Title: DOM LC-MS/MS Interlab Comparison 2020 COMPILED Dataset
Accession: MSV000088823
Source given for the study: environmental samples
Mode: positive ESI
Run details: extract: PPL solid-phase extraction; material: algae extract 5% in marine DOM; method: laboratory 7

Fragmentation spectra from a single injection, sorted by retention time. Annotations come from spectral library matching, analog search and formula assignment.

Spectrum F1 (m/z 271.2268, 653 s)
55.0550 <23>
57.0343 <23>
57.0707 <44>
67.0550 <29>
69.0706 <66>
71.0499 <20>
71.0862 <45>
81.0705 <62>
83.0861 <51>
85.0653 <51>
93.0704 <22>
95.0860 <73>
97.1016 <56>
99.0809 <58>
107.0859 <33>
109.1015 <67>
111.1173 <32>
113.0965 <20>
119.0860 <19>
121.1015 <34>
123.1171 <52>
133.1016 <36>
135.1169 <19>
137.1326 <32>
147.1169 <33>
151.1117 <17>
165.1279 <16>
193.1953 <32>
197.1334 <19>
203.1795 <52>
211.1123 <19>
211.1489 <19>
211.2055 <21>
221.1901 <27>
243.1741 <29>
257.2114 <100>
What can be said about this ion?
Ion C16H31O3+, likely [M+H]+ of C16H30O3; structure open. Class: Fatty Acyls.
Assigned peaks: m/z 257.2114 C15H29O3+ (CH2 lost); m/z 221.1901 C15H25O+ (CH6O2 lost); m/z 211.2055 C14H27O+ (C2H4O2 lost); m/z 203.1795 C15H23+ (CH8O3 lost); m/z 193.1953 C14H25+ (C2H6O3 lost); m/z 147.1169 C11H15+; m/z 137.1326 C10H17+; m/z 135.1169 C10H15+; m/z 133.1016 C10H13+; m/z 123.1171 C9H15+; m/z 121.1015 C9H13+; m/z 119.0860 C9H11+; m/z 113.0965 C7H13O+; m/z 111.1173 C8H15+; m/z 109.1015 C8H13+; m/z 107.0859 C8H11+; m/z 99.0809 C6H11O+; m/z 97.1016 C7H13+; m/z 95.0860 C7H11+; m/z 93.0704 C7H9+; m/z 85.0653 C5H9O+; m/z 83.0861 C6H11+; m/z 81.0705 C6H9+; m/z 71.0862 C5H11+; m/z 71.0499 C4H7O+; m/z 69.0706 C5H9+; m/z 67.0550 C5H7+; m/z 57.0707 C4H9+; m/z 57.0343 C3H5O+; m/z 55.0550 C4H7+

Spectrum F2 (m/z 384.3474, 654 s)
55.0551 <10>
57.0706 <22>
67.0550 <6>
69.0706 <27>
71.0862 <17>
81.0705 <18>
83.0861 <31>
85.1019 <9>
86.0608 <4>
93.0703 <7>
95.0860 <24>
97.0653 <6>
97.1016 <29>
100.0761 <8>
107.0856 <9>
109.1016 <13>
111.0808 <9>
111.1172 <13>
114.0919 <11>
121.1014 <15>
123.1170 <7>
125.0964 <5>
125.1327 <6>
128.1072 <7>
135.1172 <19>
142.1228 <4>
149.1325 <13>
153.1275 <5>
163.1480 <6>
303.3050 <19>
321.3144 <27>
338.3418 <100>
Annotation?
Ion C23H46NO3+, likely [M+H]+ of C23H45NO3; structure open.
Structure candidates for C23H45NO3 [M+H]+, most likely first: 23-amino-23-oxotricosanoic acid, NC(=O)CCCCCCCCCCCCCCCCCCCCCC(=O)O: 14%; not listed: 86%
Assigned peaks: m/z 338.3418 C22H44NO+ (CH2O2 lost); m/z 303.3050 C22H39+ (CH7NO3 lost); m/z 163.1480 C12H19+; m/z 153.1275 C10H17O+; m/z 149.1325 C11H17+; m/z 142.1228 C8H16NO+; m/z 135.1172 C10H15+; m/z 128.1072 C7H14NO+; m/z 125.1327 C9H17+; m/z 125.0964 C8H13O+; m/z 123.1170 C9H15+; m/z 121.1014 C9H13+; m/z 114.0919 C6H12NO+; m/z 111.1172 C8H15+; m/z 111.0808 C7H11O+; m/z 109.1016 C8H13+; m/z 107.0856 C8H11+; m/z 100.0761 C5H10NO+; m/z 97.1016 C7H13+; m/z 97.0653 C6H9O+; m/z 95.0860 C7H11+; m/z 93.0703 C7H9+; m/z 86.0608 C4H8NO+; m/z 85.1019 C6H13+; m/z 83.0861 C6H11+; m/z 81.0705 C6H9+; m/z 71.0862 C5H11+; m/z 69.0706 C5H9+; m/z 67.0550 C5H7+; m/z 57.0706 C4H9+; m/z 55.0551 C4H7+

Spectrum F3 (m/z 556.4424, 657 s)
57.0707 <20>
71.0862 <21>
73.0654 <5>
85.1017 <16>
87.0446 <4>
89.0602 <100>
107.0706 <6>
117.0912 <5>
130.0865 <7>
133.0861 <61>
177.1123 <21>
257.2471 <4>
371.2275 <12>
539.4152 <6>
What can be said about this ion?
Ion formula C28H62NO9+; adduct and structure open. Class: Organooxygen compounds.
Assigned peaks: m/z 177.1123 C8H17O4+; m/z 133.0861 C6H13O3+; m/z 117.0912 C6H13O2+; m/z 107.0706 C4H11O3+; m/z 89.0602 C4H9O2+; m/z 87.0446 C4H7O2+; m/z 85.1017 C6H13+; m/z 73.0654 C4H9O+; m/z 71.0862 C5H11+; m/z 57.0707 C4H9+

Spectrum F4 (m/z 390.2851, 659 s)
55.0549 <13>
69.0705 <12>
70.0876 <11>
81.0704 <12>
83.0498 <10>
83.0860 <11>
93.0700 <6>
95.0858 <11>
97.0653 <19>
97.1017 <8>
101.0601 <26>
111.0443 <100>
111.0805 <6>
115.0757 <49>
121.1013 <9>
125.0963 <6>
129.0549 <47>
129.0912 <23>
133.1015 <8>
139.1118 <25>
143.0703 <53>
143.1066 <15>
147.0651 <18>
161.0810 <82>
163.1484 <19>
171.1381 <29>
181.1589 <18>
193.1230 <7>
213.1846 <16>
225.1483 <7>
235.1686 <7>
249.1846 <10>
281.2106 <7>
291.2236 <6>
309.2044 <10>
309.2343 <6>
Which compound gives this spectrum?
Ion C20H40NO6+, likely [M+NH4]+ of C20H36O6; structure open. Class: Fatty Acyls.
Assigned peaks: m/z 213.1846 C13H25O2+; m/z 193.1230 C12H17O2+; m/z 181.1589 C12H21O+; m/z 171.1381 C10H19O2+; m/z 163.1484 C12H19+; m/z 161.0810 C7H13O4+; m/z 147.0651 C6H11O4+; m/z 143.1066 C8H15O2+; m/z 143.0703 C7H11O3+; m/z 139.1118 C9H15O+; m/z 133.1015 C10H13+; m/z 129.0912 C7H13O2+; m/z 129.0549 C6H9O3+; m/z 125.0963 C8H13O+; m/z 121.1013 C9H13+; m/z 115.0757 C6H11O2+; m/z 111.0805 C7H11O+; m/z 111.0443 C6H7O2+; m/z 101.0601 C5H9O2+; m/z 97.1017 C7H13+; m/z 97.0653 C6H9O+; m/z 95.0858 C7H11+; m/z 93.0700 C7H9+; m/z 83.0860 C6H11+; m/z 83.0498 C5H7O+; m/z 81.0704 C6H9+; m/z 69.0705 C5H9+; m/z 55.0549 C4H7+

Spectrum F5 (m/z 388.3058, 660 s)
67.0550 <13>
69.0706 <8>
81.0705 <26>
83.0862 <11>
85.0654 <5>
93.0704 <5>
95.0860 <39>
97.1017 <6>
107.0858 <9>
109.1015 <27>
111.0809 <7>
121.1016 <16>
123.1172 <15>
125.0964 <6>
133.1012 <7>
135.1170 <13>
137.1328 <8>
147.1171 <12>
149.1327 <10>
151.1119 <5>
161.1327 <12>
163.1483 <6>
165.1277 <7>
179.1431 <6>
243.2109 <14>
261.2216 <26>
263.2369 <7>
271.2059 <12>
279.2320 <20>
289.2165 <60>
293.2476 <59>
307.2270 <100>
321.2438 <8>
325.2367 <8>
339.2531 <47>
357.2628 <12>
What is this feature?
Ion C21H42NO5+, likely [M+NH4]+ of C21H38O5; structure open.
Assigned peaks: m/z 339.2531 C20H35O4+ (CH7NO lost); m/z 321.2438 C20H33O3+ (CH9NO2 lost); m/z 307.2270 C19H31O3+ (C2H11NO2 lost); m/z 293.2476 C19H33O2+ (C2H9NO3 lost); m/z 289.2165 C19H29O2+ (C2H13NO3 lost); m/z 279.2320 C18H31O2+; m/z 271.2059 C19H27O+; m/z 263.2369 C18H31O+; m/z 261.2216 C18H29O+; m/z 243.2109 C18H27+; m/z 179.1431 C12H19O+; m/z 165.1277 C11H17O+; m/z 163.1483 C12H19+; m/z 161.1327 C12H17+; m/z 151.1119 C10H15O+; m/z 149.1327 C11H17+; m/z 147.1171 C11H15+; m/z 137.1328 C10H17+; m/z 135.1170 C10H15+; m/z 133.1012 C10H13+; m/z 125.0964 C8H13O+; m/z 123.1172 C9H15+; m/z 121.1016 C9H13+; m/z 111.0809 C7H11O+; m/z 109.1015 C8H13+; m/z 107.0858 C8H11+; m/z 97.1017 C7H13+; m/z 95.0860 C7H11+; m/z 93.0704 C7H9+; m/z 85.0654 C5H9O+; m/z 83.0862 C6H11+; m/z 81.0705 C6H9+; m/z 69.0706 C5H9+; m/z 67.0550 C5H7+

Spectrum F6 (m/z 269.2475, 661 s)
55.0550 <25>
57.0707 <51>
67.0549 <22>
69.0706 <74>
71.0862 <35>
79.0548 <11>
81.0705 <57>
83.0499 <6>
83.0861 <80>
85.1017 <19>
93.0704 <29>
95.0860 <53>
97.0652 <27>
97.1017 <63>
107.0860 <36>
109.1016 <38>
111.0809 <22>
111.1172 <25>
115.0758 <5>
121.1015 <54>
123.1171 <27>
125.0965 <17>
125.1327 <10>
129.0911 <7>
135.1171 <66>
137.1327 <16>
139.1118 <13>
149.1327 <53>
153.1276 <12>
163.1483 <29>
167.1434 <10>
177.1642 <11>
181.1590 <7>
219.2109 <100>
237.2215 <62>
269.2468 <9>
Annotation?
Ion C17H33O2+, likely [M+H]+ of C17H32O2; structure open. Class: Fatty Acyls.
Assigned peaks: m/z 269.2468 C17H33O2+ precursor; m/z 237.2215 C16H29O+ (CH4O lost); m/z 219.2109 C16H27+ (CH6O2 lost); m/z 181.1590 C12H21O+ (C5H12O lost); m/z 167.1434 C11H19O+; m/z 153.1276 C10H17O+; m/z 139.1118 C9H15O+; m/z 137.1327 C10H17+; m/z 135.1171 C10H15+; m/z 129.0911 C7H13O2+; m/z 125.1327 C9H17+; m/z 125.0965 C8H13O+; m/z 123.1171 C9H15+; m/z 121.1015 C9H13+; m/z 115.0758 C6H11O2+; m/z 111.1172 C8H15+; m/z 111.0809 C7H11O+; m/z 109.1016 C8H13+; m/z 107.0860 C8H11+; m/z 97.1017 C7H13+; m/z 97.0652 C6H9O+; m/z 95.0860 C7H11+; m/z 93.0704 C7H9+; m/z 85.1017 C6H13+; m/z 83.0861 C6H11+; m/z 83.0499 C5H7O+; m/z 81.0705 C6H9+; m/z 79.0548 C6H7+; m/z 71.0862 C5H11+; m/z 69.0706 C5H9+; m/z 67.0549 C5H7+; m/z 57.0707 C4H9+; m/z 55.0550 C4H7+

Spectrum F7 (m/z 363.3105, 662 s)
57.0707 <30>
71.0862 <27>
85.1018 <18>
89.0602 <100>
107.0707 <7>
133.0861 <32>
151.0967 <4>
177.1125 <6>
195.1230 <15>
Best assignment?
Putatively 3,6,9,12-Tetraoxatetracosan-1-ol (C20H42O5, [M+H]+): C(COCCOCCOCCCCCCCCCCCC)OCCO The spectrum does not place double bonds or branches.
Assigned peaks: m/z 195.1230 C8H19O5+; m/z 151.0967 C6H15O4+; m/z 107.0707 C4H11O3+; m/z 85.1018 C6H13+; m/z 71.0862 C5H11+; m/z 57.0707 C4H9+

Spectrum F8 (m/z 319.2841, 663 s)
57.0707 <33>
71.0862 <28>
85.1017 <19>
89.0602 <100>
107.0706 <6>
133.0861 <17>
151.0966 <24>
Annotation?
Neutral formula C18H38O4 ([M+H]+); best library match Triethylene Glycol Monododecyl Ether, SMILES CCCCCCCCCCCCOCCOCCOCCO. Chain, branch and double-bond positions are not determined.
Assigned peaks: m/z 151.0966 C6H15O4+; m/z 107.0706 C4H11O3+; m/z 85.1017 C6H13+; m/z 71.0862 C5H11+; m/z 57.0707 C4H9+

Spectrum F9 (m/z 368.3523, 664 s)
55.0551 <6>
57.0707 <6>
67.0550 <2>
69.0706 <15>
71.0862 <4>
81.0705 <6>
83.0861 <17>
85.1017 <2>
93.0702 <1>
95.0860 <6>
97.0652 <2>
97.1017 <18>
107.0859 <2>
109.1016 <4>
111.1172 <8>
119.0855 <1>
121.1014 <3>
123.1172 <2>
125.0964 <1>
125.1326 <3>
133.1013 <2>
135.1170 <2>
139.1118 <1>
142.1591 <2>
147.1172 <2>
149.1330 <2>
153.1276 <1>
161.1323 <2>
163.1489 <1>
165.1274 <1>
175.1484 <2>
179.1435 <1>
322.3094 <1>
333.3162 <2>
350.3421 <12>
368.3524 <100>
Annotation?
Ion formula C23H46NO2+; adduct and structure open. Class: Fatty Acyls.
Assigned peaks: m/z 368.3524 C23H46NO2+ precursor; m/z 350.3421 C23H44NO+ (H2O lost); m/z 333.3162 C23H41O+ (H2O + NH3 lost); m/z 179.1435 C12H19O+; m/z 175.1484 C13H19+; m/z 165.1274 C11H17O+; m/z 163.1489 C12H19+; m/z 161.1323 C12H17+; m/z 153.1276 C10H17O+; m/z 149.1330 C11H17+; m/z 147.1172 C11H15+; m/z 142.1591 C9H20N+; m/z 139.1118 C9H15O+; m/z 135.1170 C10H15+; m/z 133.1013 C10H13+; m/z 125.1326 C9H17+; m/z 125.0964 C8H13O+; m/z 123.1172 C9H15+; m/z 121.1014 C9H13+; m/z 119.0855 C9H11+; m/z 111.1172 C8H15+; m/z 109.1016 C8H13+; m/z 107.0859 C8H11+; m/z 97.1017 C7H13+; m/z 97.0652 C6H9O+; m/z 95.0860 C7H11+; m/z 93.0702 C7H9+; m/z 85.1017 C6H13+; m/z 83.0861 C6H11+; m/z 81.0705 C6H9+; m/z 71.0862 C5H11+; m/z 69.0706 C5H9+; m/z 67.0550 C5H7+; m/z 57.0707 C4H9+; m/z 55.0551 C4H7+

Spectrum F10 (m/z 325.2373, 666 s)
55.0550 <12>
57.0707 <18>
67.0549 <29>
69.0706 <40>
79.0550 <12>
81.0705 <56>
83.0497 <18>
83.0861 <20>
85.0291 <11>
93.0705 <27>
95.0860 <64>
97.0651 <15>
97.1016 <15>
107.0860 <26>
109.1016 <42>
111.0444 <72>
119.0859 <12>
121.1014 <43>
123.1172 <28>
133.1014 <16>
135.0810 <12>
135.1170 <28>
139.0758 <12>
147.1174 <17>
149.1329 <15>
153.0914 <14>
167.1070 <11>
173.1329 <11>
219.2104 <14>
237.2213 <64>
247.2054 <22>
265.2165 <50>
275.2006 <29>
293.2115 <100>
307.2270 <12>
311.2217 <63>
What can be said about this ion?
Ion formula C19H33O4+; adduct and structure open.
Assigned peaks: m/z 311.2217 C18H31O4+ (CH2 lost); m/z 307.2270 C19H31O3+ (H2O lost); m/z 293.2115 C18H29O3+ (CH4O lost); m/z 275.2006 C18H27O2+ (CH6O2 lost); m/z 265.2165 C17H29O2+ (C2H4O2 lost); m/z 237.2213 C16H29O+ (C3H4O3 lost); m/z 173.1329 C13H17+; m/z 167.1070 C10H15O2+; m/z 153.0914 C9H13O2+; m/z 149.1329 C11H17+; m/z 147.1174 C11H15+; m/z 139.0758 C8H11O2+; m/z 135.1170 C10H15+; m/z 135.0810 C9H11O+; m/z 133.1014 C10H13+; m/z 123.1172 C9H15+; m/z 121.1014 C9H13+; m/z 119.0859 C9H11+; m/z 111.0444 C6H7O2+; m/z 109.1016 C8H13+; m/z 107.0860 C8H11+; m/z 97.1016 C7H13+; m/z 97.0651 C6H9O+; m/z 95.0860 C7H11+; m/z 93.0705 C7H9+; m/z 85.0291 C4H5O2+; m/z 83.0861 C6H11+; m/z 83.0497 C5H7O+; m/z 81.0705 C6H9+; m/z 79.0550 C6H7+; m/z 69.0706 C5H9+; m/z 67.0549 C5H7+; m/z 57.0707 C4H9+; m/z 55.0550 C4H7+

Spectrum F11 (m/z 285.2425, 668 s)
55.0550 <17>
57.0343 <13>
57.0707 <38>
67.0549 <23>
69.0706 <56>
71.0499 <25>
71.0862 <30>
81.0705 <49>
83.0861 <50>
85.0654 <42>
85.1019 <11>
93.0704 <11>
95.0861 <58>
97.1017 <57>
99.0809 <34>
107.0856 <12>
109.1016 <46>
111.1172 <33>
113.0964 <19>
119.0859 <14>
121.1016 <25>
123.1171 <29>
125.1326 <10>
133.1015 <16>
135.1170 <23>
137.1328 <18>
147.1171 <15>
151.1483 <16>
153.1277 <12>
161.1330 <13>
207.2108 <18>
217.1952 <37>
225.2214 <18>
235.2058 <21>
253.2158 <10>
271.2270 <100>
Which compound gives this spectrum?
Level 3: related to the [M+H]+ ion of Methyl 12-hydroxyoctadecanoate, CCCCCCC(O)CCCCCCCCCCC(=O)OC, with -C2H6 (-30.0470 Da). 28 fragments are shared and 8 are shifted. Ion C17H33O3+, neutral C17H32O3. The link is tentative.
Assigned peaks: m/z 235.2058 C16H27O+ (CH6O2 lost); m/z 217.1952 C16H25+ (CH8O3 lost); m/z 153.1277 C10H17O+; m/z 151.1483 C11H19+; m/z 147.1171 C11H15+; m/z 137.1328 C10H17+; m/z 135.1170 C10H15+; m/z 133.1015 C10H13+; m/z 125.1326 C9H17+; m/z 123.1171 C9H15+; m/z 121.1016 C9H13+; m/z 119.0859 C9H11+; m/z 111.1172 C8H15+; m/z 109.1016 C8H13+; m/z 107.0856 C8H11+; m/z 97.1017 C7H13+; m/z 95.0861 C7H11+; m/z 93.0704 C7H9+; m/z 85.1019 C6H13+; m/z 85.0654 C5H9O+; m/z 83.0861 C6H11+; m/z 81.0705 C6H9+; m/z 71.0862 C5H11+; m/z 71.0499 C4H7O+; m/z 69.0706 C5H9+; m/z 67.0549 C5H7+; m/z 57.0707 C4H9+; m/z 57.0343 C3H5O+; m/z 55.0550 C4H7+

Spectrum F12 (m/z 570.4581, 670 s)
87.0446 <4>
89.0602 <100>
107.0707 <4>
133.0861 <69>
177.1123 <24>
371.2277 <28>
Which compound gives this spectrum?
Ion C29H64NO9+, likely [M+NH4]+ of C29H60O9; structure open. Class: Organooxygen compounds.
Structure candidates for C29H60O9 [M+NH4]+, most likely first: CCCCCCCCCCCC(C)OCCOCCOCCOCCOCCOCCOCCOCCO: 26%; CCCCCCCCCCCCCOCCOCCOCCOCCOCCOCCOCCOCCO: 14%; CCCCCCCCCCC(CC)OCCOCCOCCOCCOCCOCCOCCOCCO (in silico): 4%; CCCCCCC(CCCCCC)OCCOCCOCCOCCOCCOCCOCCOCCO (in silico): 3%; not listed: 53%
Assigned peaks: m/z 371.2277 C16H35O9+; m/z 177.1123 C8H17O4+; m/z 133.0861 C6H13O3+; m/z 107.0707 C4H11O3+; m/z 89.0602 C4H9O2+; m/z 87.0446 C4H7O2+

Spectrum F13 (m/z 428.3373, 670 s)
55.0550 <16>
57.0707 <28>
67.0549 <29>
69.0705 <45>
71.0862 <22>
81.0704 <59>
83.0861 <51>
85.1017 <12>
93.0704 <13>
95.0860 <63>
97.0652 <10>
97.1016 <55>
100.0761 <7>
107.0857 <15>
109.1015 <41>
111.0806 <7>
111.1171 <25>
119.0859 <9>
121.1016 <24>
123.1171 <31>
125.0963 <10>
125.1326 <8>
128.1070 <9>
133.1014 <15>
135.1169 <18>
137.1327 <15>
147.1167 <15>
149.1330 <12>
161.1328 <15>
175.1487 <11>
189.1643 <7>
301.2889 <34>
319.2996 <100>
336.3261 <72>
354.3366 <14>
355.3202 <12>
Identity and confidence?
Ion formula C24H46NO5+; adduct and structure open.
Assigned peaks: m/z 319.2996 C22H39O+; m/z 189.1643 C14H21+; m/z 175.1487 C13H19+; m/z 161.1328 C12H17+; m/z 149.1330 C11H17+; m/z 147.1167 C11H15+; m/z 137.1327 C10H17+; m/z 135.1169 C10H15+; m/z 133.1014 C10H13+; m/z 128.1070 C7H14NO+; m/z 125.1326 C9H17+; m/z 125.0963 C8H13O+; m/z 123.1171 C9H15+; m/z 121.1016 C9H13+; m/z 119.0859 C9H11+; m/z 111.1171 C8H15+; m/z 111.0806 C7H11O+; m/z 109.1015 C8H13+; m/z 107.0857 C8H11+; m/z 100.0761 C5H10NO+; m/z 97.1016 C7H13+; m/z 97.0652 C6H9O+; m/z 95.0860 C7H11+; m/z 93.0704 C7H9+; m/z 85.1017 C6H13+; m/z 83.0861 C6H11+; m/z 81.0704 C6H9+; m/z 71.0862 C5H11+; m/z 69.0705 C5H9+; m/z 67.0549 C5H7+; m/z 57.0707 C4H9+; m/z 55.0550 C4H7+

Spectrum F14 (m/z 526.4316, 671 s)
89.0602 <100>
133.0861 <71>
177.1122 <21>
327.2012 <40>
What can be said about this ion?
Ion C27H60NO8+, likely [M+NH4]+ of C27H56O8; structure open. Class: Organooxygen compounds.
Structure candidates for C27H56O8 [M+NH4]+, most likely first: CCCCCCCCCCCCCOCCOCCOCCOCCOCCOCCOCCO: 19%; CCCCCCCCCCCC(C)OCCOCCOCCOCCOCCOCCOCCO (in silico): 10%; not listed: 71%

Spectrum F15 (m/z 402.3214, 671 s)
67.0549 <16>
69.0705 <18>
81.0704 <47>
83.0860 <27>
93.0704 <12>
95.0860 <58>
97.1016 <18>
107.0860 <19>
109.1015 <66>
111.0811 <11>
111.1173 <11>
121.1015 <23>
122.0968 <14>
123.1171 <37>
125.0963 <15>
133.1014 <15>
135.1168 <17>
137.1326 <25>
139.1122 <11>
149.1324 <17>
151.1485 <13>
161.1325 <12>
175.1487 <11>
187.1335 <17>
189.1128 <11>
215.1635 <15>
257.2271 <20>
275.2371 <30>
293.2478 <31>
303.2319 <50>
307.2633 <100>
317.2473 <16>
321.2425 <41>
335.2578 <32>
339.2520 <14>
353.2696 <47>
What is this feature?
Ion C22H44NO5+, likely [M+NH4]+ of C22H40O5; structure open.
Assigned peaks: m/z 353.2696 C21H37O4+ (CH7NO lost); m/z 321.2425 C20H33O3+ (C2H11NO2 lost); m/z 307.2633 C20H35O2+ (C2H9NO3 lost); m/z 303.2319 C20H31O2+ (C2H13NO3 lost); m/z 293.2478 C19H33O2+; m/z 275.2371 C19H31O+; m/z 257.2271 C19H29+; m/z 189.1128 C9H17O4+; m/z 187.1335 C10H19O3+; m/z 175.1487 C13H19+; m/z 161.1325 C12H17+; m/z 151.1485 C11H19+; m/z 149.1324 C11H17+; m/z 139.1122 C9H15O+; m/z 137.1326 C10H17+; m/z 135.1168 C10H15+; m/z 133.1014 C10H13+; m/z 125.0963 C8H13O+; m/z 123.1171 C9H15+; m/z 121.1015 C9H13+; m/z 111.1173 C8H15+; m/z 111.0811 C7H11O+; m/z 109.1015 C8H13+; m/z 107.0860 C8H11+; m/z 97.1016 C7H13+; m/z 95.0860 C7H11+; m/z 93.0704 C7H9+; m/z 83.0860 C6H11+; m/z 81.0704 C6H9+; m/z 69.0705 C5H9+; m/z 67.0549 C5H7+

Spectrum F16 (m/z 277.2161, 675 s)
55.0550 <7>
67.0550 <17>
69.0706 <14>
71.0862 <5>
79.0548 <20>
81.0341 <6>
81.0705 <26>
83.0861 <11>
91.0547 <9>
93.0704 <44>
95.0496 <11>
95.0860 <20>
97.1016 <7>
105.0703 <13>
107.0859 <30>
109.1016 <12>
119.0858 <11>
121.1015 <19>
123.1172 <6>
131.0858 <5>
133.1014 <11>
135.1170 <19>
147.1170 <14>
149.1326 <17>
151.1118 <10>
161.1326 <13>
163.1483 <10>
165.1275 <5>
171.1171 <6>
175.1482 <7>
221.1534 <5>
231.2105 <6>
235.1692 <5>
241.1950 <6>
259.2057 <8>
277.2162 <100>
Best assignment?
Ion formula C18H29O2+; adduct and structure open.
Assigned peaks: m/z 277.2162 C18H29O2+ precursor; m/z 259.2057 C18H27O+ (H2O lost); m/z 241.1950 C18H25+ (2 H2O lost); m/z 235.1692 C15H23O2+ (C3H6 lost); m/z 231.2105 C17H27+ (CH2O2 lost); m/z 221.1534 C14H21O2+ (C4H8 lost); m/z 175.1482 C13H19+; m/z 165.1275 C11H17O+; m/z 163.1483 C12H19+; m/z 161.1326 C12H17+; m/z 151.1118 C10H15O+; m/z 149.1326 C11H17+; m/z 147.1170 C11H15+; m/z 135.1170 C10H15+; m/z 133.1014 C10H13+; m/z 131.0858 C10H11+; m/z 123.1172 C9H15+; m/z 121.1015 C9H13+; m/z 119.0858 C9H11+; m/z 109.1016 C8H13+; m/z 107.0859 C8H11+; m/z 105.0703 C8H9+; m/z 97.1016 C7H13+; m/z 95.0860 C7H11+; m/z 95.0496 C6H7O+; m/z 93.0704 C7H9+; m/z 91.0547 C7H7+; m/z 83.0861 C6H11+; m/z 81.0705 C6H9+; m/z 81.0341 C5H5O+; m/z 79.0548 C6H7+; m/z 71.0862 C5H11+; m/z 69.0706 C5H9+; m/z 67.0550 C5H7+; m/z 55.0550 C4H7+

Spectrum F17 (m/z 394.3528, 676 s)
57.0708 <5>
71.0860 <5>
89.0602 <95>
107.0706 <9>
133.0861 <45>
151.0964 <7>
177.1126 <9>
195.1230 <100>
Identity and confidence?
Ion C21H48NO5+, likely [M+NH4]+ of C21H44O5; structure open. Class: Organooxygen compounds.
Structure candidates for C21H44O5 [M+NH4]+, most likely first: 2-[2-[2-(2-tridecoxyethoxy)ethoxy]ethoxy]ethanol, CCCCCCCCCCCCCOCCOCCOCCOCCO: 13%; 2-[2-[2-(2-tridecan-7-yloxyethoxy)ethoxy]ethoxy]ethanol, CCCCCCC(CCCCCC)OCCOCCOCCOCCO: 6%; CCCCCCCCCCCC(C)OCCOCCOCCOCCO (in silico): 4%; not listed: 77%
Assigned peaks: m/z 195.1230 C8H19O5+; m/z 151.0964 C6H15O4+; m/z 107.0706 C4H11O3+; m/z 71.0860 C5H11+; m/z 57.0708 C4H9+

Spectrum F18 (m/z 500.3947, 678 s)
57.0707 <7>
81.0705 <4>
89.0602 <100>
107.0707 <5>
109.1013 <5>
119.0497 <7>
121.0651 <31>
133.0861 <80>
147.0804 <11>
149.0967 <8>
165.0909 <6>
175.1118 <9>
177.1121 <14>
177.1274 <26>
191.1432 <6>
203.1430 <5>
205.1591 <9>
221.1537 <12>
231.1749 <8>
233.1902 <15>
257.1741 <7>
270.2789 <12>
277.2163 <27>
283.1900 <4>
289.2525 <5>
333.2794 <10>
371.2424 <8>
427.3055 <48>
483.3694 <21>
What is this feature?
Ion C28H54NO6+, likely [M+NH4]+ of C28H50O6; structure open.
Assigned peaks: m/z 483.3694 C28H51O6+ (NH3 lost); m/z 427.3055 C24H43O6+ (C4H11N lost); m/z 233.1902 C16H25O+; m/z 231.1749 C16H23O+; m/z 221.1537 C14H21O2+; m/z 205.1591 C14H21O+; m/z 203.1430 C14H19O+; m/z 191.1432 C13H19O+; m/z 177.1274 C12H17O+; m/z 175.1118 C12H15O+; m/z 165.0909 C10H13O2+; m/z 149.0967 C10H13O+; m/z 147.0804 C10H11O+; m/z 121.0651 C8H9O+; m/z 119.0497 C8H7O+; m/z 109.1013 C8H13+; m/z 107.0707 C4H11O3+; m/z 81.0705 C6H9+; m/z 57.0707 C4H9+
